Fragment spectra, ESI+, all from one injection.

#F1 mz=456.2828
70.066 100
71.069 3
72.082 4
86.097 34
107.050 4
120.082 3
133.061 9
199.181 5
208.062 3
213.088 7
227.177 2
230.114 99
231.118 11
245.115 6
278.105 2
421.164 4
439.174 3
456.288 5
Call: Ion C21H38N5O6+, likely [M+H]+ of C21H37N5O6; structure open. Likely class: Polypeptides. RT 360 s.

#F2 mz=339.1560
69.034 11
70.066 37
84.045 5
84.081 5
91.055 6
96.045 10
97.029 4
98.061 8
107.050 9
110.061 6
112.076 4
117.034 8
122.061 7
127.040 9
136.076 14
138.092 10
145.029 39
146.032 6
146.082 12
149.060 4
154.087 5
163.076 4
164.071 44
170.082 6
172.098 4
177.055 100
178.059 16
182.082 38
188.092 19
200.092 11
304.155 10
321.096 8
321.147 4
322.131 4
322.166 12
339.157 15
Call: Ion C16H23N2O6+, likely [M+NH4]+ of C16H19NO6; structure open. RT 364 s.

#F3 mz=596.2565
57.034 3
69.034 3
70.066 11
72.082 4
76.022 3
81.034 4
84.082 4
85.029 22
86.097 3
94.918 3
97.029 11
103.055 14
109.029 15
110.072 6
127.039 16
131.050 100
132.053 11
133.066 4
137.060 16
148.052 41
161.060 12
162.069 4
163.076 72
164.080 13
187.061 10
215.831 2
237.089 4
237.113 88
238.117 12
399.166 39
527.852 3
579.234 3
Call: Ion C25H42NO15+, likely [M+NH4]+ of C25H38O15; structure open. RT 363 s.

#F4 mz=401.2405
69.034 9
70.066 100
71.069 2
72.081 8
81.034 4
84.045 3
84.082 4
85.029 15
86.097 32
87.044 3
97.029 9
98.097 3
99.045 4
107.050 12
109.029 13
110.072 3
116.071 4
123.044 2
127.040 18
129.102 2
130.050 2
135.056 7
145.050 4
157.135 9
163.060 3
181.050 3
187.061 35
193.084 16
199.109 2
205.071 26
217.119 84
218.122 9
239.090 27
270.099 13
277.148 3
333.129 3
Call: Ion C18H33N4O6+, likely [M+H]+ of C18H32N4O6; structure open. Likely class: Polypeptides. RT 360 s.

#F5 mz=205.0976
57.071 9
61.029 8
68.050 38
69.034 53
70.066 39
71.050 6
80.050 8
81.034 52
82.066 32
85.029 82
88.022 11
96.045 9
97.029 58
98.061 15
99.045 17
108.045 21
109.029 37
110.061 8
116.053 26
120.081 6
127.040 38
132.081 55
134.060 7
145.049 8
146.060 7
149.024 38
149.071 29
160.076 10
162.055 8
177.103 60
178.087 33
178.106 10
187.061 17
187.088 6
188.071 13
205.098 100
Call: Level 4: C11H13N2O2+. RT 362 s.

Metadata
Organism: Cyrtopodium glutiniferum
MS platform: Q Exactive Plus
Preparation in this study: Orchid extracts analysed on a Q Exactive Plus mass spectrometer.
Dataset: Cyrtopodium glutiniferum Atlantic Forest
